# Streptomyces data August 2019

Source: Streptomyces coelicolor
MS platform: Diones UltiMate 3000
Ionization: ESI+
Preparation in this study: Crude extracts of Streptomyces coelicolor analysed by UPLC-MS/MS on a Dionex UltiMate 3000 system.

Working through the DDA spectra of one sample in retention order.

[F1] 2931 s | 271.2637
55.055 11 C4H7+
57.071 43 C4H9+
59.050 2 C3H7O+
67.055 2 C5H7+
69.071 20 C5H9+
71.086 25 C5H11+
73.066 6 C4H9O+
81.071 7 C6H9+
83.086 19 C6H11+
85.102 14 C6H13+
89.060 4
95.086 7 C7H11+
97.066 3 C6H9O+
97.102 11 C7H13+
101.060 3 C5H9O2+
103.076 33 C5H11O2+
109.102 3 C8H13+
111.117 2 C8H15+
117.091 22 C6H13O2+
121.101 4 C9H13+
125.097 3 C8H13O+
131.107 6 C7H15O2+
135.116 2
139.112 2 C9H15O+
149.133 2 C11H17+
153.127 2
196.206 4
200.200 2
201.034 2
224.202 3
254.114 2
271.263 100 C17H35O2+ (precursor)
Assignment: Likely formula C17H34O2 ([M+H]+, ion C17H35O2+). Class: Fatty Acyls.
Ranked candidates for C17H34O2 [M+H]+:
  Methyl hexadecanoate, CCCCCCCCCCCCCCCC(=O)OC: 0.38
  other: 0.62

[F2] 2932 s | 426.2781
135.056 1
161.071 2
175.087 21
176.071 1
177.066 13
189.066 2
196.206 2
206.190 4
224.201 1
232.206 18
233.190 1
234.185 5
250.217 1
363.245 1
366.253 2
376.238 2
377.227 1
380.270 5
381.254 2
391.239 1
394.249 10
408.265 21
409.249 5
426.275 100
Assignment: No annotation.

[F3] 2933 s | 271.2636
55.055 8 C4H7+
57.071 42 C4H9+
59.050 2 C3H7O+
67.055 4 C5H7+
69.071 18 C5H9+
71.050 3 C4H7O+
71.087 24 C5H11+
73.066 7 C4H9O+
78.957 2
81.071 3 C6H9+
83.086 23 C6H11+
85.102 18 C6H13+
89.060 4
95.086 4 C7H11+
97.065 4 C6H9O+
97.102 8 C7H13+
101.061 2 C5H9O2+
103.054 2
103.076 36 C5H11O2+
107.086 2 C8H11+
109.102 4 C8H13+
111.081 3 C7H11O+
111.117 2 C8H15+
117.091 16 C6H13O2+
121.065 2
121.102 4 C9H13+
123.117 3 C9H15+
125.097 3 C8H13O+
131.107 4 C7H15O2+
135.117 3
139.112 2 C9H15O+
149.132 6
168.036 2
196.207 4
271.263 100 C17H35O2+ (precursor)
Assignment: Likely formula C17H34O2 ([M+H]+, ion C17H35O2+). Class: Fatty Acyls.
Ranked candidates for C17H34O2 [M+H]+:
  Methyl hexadecanoate, CCCCCCCCCCCCCCCC(=O)OC: 0.38
  other: 0.62

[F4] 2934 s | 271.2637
55.055 8 C4H7+
57.071 55 C4H9+
59.050 3 C3H7O+
67.055 3 C5H7+
69.071 17 C5H9+
71.086 29 C5H11+
73.066 3 C4H9O+
81.071 8 C6H9+
83.086 17 C6H11+
85.102 14 C6H13+
89.060 3
95.086 11 C7H11+
97.066 3 C6H9O+
97.102 12 C7H13+
103.076 32 C5H11O2+
111.081 4 C7H11O+
117.092 22 C6H13O2+
121.102 3 C9H13+
125.096 4 C8H13O+
131.107 3 C7H15O2+
135.117 3 C10H15+
139.112 2 C9H15O+
145.123 3 C8H17O2+
149.133 3 C11H17+
196.206 2
271.263 100 C17H35O2+ (precursor)
Assignment: Likely formula C17H34O2 ([M+H]+, ion C17H35O2+). Class: Fatty Acyls.
Ranked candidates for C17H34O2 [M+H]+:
  Methyl hexadecanoate, CCCCCCCCCCCCCCCC(=O)OC: 0.38
  other: 0.62

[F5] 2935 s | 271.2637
55.055 11 C4H7+
57.071 45 C4H9+
59.050 2 C3H7O+
67.055 2 C5H7+
69.071 17 C5H9+
70.066 2
71.050 3 C4H7O+
71.087 30 C5H11+
73.066 7 C4H9O+
81.071 10 C6H9+
83.086 14 C6H11+
85.102 13 C6H13+
89.060 3
93.070 2 C7H9+
95.086 4 C7H11+
97.066 3 C6H9O+
97.102 13 C7H13+
101.060 2 C5H9O2+
103.076 38 C5H11O2+
109.102 4 C8H13+
111.081 4 C7H11O+
117.091 19 C6H13O2+
121.102 3 C9H13+
125.096 2 C8H13O+
131.107 6 C7H15O2+
135.117 4 C10H15+
149.133 7 C11H17+
153.129 2
196.206 4
271.263 100 C17H35O2+ (precursor)
Assignment: Likely formula C17H34O2 ([M+H]+, ion C17H35O2+).
Ranked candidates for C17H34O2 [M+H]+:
  Methyl hexadecanoate, CCCCCCCCCCCCCCCC(=O)OC: 0.38
  other: 0.62

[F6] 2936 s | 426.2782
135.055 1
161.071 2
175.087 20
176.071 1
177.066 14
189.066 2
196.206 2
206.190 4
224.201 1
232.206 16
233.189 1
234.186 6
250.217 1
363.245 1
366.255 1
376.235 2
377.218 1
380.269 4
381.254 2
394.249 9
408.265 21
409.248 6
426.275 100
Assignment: Unassigned.

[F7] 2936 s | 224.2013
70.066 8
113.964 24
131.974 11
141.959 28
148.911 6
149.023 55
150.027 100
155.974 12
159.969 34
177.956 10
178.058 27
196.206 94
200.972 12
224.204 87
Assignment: Unknown.

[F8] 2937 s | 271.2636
55.055 11 C4H7+
57.071 49 C4H9+
69.071 22 C5H9+
71.050 3 C4H7O+
71.086 28 C5H11+
73.066 3 C4H9O+
81.071 8 C6H9+
83.086 18 C6H11+
85.102 18 C6H13+
89.060 8
93.071 2 C7H9+
95.086 10 C7H11+
97.065 8 C6H9O+
97.102 11 C7H13+
103.076 43 C5H11O2+
107.086 3 C8H11+
109.102 4 C8H13+
111.117 3 C8H15+
117.091 19 C6H13O2+
121.102 3 C9H13+
125.097 3 C8H13O+
131.107 7 C7H15O2+
135.117 3 C10H15+
139.112 2 C9H15O+
149.133 3 C11H17+
163.147 2
196.205 3
271.263 100 C17H35O2+ (precursor)
Assignment: Likely formula C17H34O2 ([M+H]+, ion C17H35O2+). Class: Fatty Acyls.
Ranked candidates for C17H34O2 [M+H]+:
  Methyl hexadecanoate, CCCCCCCCCCCCCCCC(=O)OC: 0.38
  other: 0.62

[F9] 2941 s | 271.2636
55.055 12 C4H7+
57.071 56 C4H9+
59.050 2 C3H7O+
67.055 2 C5H7+
69.071 18 C5H9+
71.086 31 C5H11+
73.066 4 C4H9O+
81.071 8 C6H9+
83.086 18 C6H11+
85.102 14 C6H13+
89.060 4
93.070 3 C7H9+
95.086 13 C7H11+
97.065 3 C6H9O+
97.102 10 C7H13+
103.076 40 C5H11O2+
107.086 2 C8H11+
109.102 3 C8H13+
111.081 4 C7H11O+
117.091 15 C6H13O2+
121.101 8 C9H13+
125.096 3 C8H13O+
131.107 4 C7H15O2+
135.117 3 C10H15+
149.132 4 C11H17+
271.263 100 C17H35O2+ (precursor)
Assignment: Likely formula C17H34O2 ([M+H]+, ion C17H35O2+).
Ranked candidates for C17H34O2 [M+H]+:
  Methyl hexadecanoate, CCCCCCCCCCCCCCCC(=O)OC: 0.38
  other: 0.62

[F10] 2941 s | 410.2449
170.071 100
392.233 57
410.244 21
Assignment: Unknown.

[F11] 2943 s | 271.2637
55.055 11 C4H7+
57.071 49 C4H9+
69.071 20 C5H9+
71.050 3 C4H7O+
71.086 30 C5H11+
73.066 4 C4H9O+
81.071 11 C6H9+
83.086 19 C6H11+
85.066 2 C5H9O+
85.102 13 C6H13+
89.060 4
93.071 3 C7H9+
95.086 8 C7H11+
97.066 6 C6H9O+
97.102 12 C7H13+
101.060 3 C5H9O2+
103.076 32 C5H11O2+
107.086 3 C8H11+
109.102 3 C8H13+
111.081 7 C7H11O+
117.091 18 C6H13O2+
121.101 2 C9H13+
125.097 4 C8H13O+
131.107 4 C7H15O2+
135.117 7 C10H15+
149.132 3
271.263 100 C17H35O2+ (precursor)
Assignment: Likely formula C17H34O2 ([M+H]+, ion C17H35O2+).
Ranked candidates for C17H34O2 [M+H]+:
  Methyl hexadecanoate, CCCCCCCCCCCCCCCC(=O)OC: 0.38
  other: 0.62

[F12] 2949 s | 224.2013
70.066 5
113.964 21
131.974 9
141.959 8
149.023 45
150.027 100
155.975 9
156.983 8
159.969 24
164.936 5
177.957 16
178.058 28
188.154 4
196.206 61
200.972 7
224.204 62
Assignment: No confident match or formula.

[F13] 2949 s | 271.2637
55.055 11 C4H7+
57.071 50 C4H9+
59.050 3 C3H7O+
67.055 3 C5H7+
69.071 22 C5H9+
71.050 3 C4H7O+
71.086 36 C5H11+
73.066 3 C4H9O+
81.071 7 C6H9+
83.086 21 C6H11+
85.102 20 C6H13+
89.060 3
95.086 8 C7H11+
97.065 2 C6H9O+
97.102 13 C7H13+
103.076 35 C5H11O2+
107.086 3 C8H11+
108.123 2
109.102 7 C8H13+
111.081 4 C7H11O+
111.117 2 C8H15+
117.091 21 C6H13O2+
121.101 3 C9H13+
125.096 3 C8H13O+
131.107 7 C7H15O2+
135.117 7 C10H15+
139.112 2 C9H15O+
145.122 3
149.132 3 C11H17+
163.148 2
219.211 2
271.263 100 C17H35O2+ (precursor)
Assignment: Likely formula C17H34O2 ([M+H]+, ion C17H35O2+).
Ranked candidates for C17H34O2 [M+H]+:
  Methyl hexadecanoate, CCCCCCCCCCCCCCCC(=O)OC: 0.38
  other: 0.62

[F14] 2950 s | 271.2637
55.055 12 C4H7+
57.071 54 C4H9+
59.050 3 C3H7O+
67.055 3 C5H7+
69.071 24 C5H9+
71.086 25 C5H11+
73.066 4 C4H9O+
81.071 4 C6H9+
83.086 24 C6H11+
85.102 18 C6H13+
89.060 4
95.086 7 C7H11+
97.065 8 C6H9O+
97.102 13 C7H13+
103.076 37 C5H11O2+
107.086 3 C8H11+
109.102 3 C8H13+
111.081 4 C7H11O+
117.092 24 C6H13O2+
121.065 3
121.101 4 C9H13+
125.096 7 C8H13O+
131.107 3 C7H15O2+
135.117 8 C10H15+
139.112 3 C9H15O+
145.123 2 C8H17O2+
149.133 3 C11H17+
219.210 2
271.263 100 C17H35O2+ (precursor)
Assignment: Likely formula C17H34O2 ([M+H]+, ion C17H35O2+). Class: Fatty Acyls.
Ranked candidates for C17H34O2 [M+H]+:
  Methyl hexadecanoate, CCCCCCCCCCCCCCCC(=O)OC: 0.38
  other: 0.62

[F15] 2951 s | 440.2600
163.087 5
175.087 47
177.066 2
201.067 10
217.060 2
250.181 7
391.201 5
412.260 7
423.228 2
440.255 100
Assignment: Unknown.

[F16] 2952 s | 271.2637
55.055 11 C4H7+
57.071 54 C4H9+
59.050 2 C3H7O+
69.071 20 C5H9+
71.050 4 C4H7O+
71.087 33 C5H11+
81.071 10 C6H9+
83.086 22 C6H11+
85.102 17 C6H13+
89.061 7
93.071 3 C7H9+
95.086 6 C7H11+
97.065 7 C6H9O+
97.102 13 C7H13+
101.061 2 C5H9O2+
103.076 36 C5H11O2+
109.102 4 C8H13+
111.081 2 C7H11O+
115.076 2 C6H11O2+
117.091 23 C6H13O2+
121.101 6 C9H13+
125.097 6 C8H13O+
131.107 4 C7H15O2+
135.117 3 C10H15+
149.133 3 C11H17+
271.263 100 C17H35O2+ (precursor)
Assignment: Likely formula C17H34O2 ([M+H]+, ion C17H35O2+). Class: Fatty Acyls.
Ranked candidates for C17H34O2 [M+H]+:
  Methyl hexadecanoate, CCCCCCCCCCCCCCCC(=O)OC: 0.38
  other: 0.62

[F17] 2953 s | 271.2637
55.055 9 C4H7+
57.071 41 C4H9+
59.050 2 C3H7O+
69.071 20 C5H9+
71.087 29 C5H11+
73.066 3 C4H9O+
81.071 8 C6H9+
83.086 17 C6H11+
85.102 13 C6H13+
89.060 2
95.086 8 C7H11+
97.065 6 C6H9O+
97.102 12 C7H13+
103.076 34 C5H11O2+
107.086 3 C8H11+
109.102 3 C8H13+
111.081 3 C7H11O+
111.117 2 C8H15+
117.091 18 C6H13O2+
121.102 3 C9H13+
125.096 3 C8H13O+
131.107 6 C7H15O2+
135.117 3 C10H15+
139.111 2
149.132 2
163.148 2
219.212 2 C16H27+ (loss of CH8O2)
271.263 100 C17H35O2+ (precursor)
Assignment: Likely formula C17H34O2 ([M+H]+, ion C17H35O2+). Class: Fatty Acyls.
Ranked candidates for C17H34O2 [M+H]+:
  Methyl hexadecanoate, CCCCCCCCCCCCCCCC(=O)OC: 0.38
  other: 0.62

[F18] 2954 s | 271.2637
55.055 11 C4H7+
57.071 52 C4H9+
59.050 4 C3H7O+
69.071 20 C5H9+
71.050 3 C4H7O+
71.086 31 C5H11+
73.066 3 C4H9O+
81.071 8 C6H9+
83.086 21 C6H11+
85.102 21 C6H13+
89.060 4
93.071 3 C7H9+
95.086 10 C7H11+
97.065 8 C6H9O+
97.102 11 C7H13+
103.076 37 C5H11O2+
107.086 3 C8H11+
109.102 7 C8H13+
111.081 3 C7H11O+
117.091 17 C6H13O2+
121.102 2 C9H13+
131.107 4 C7H15O2+
135.117 7 C10H15+
139.112 3 C9H15O+
145.122 2 C8H17O2+
149.133 3 C11H17+
271.263 100 C17H35O2+ (precursor)
Assignment: Likely formula C17H34O2 ([M+H]+, ion C17H35O2+).
Ranked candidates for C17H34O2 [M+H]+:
  Methyl hexadecanoate, CCCCCCCCCCCCCCCC(=O)OC: 0.38
  other: 0.62
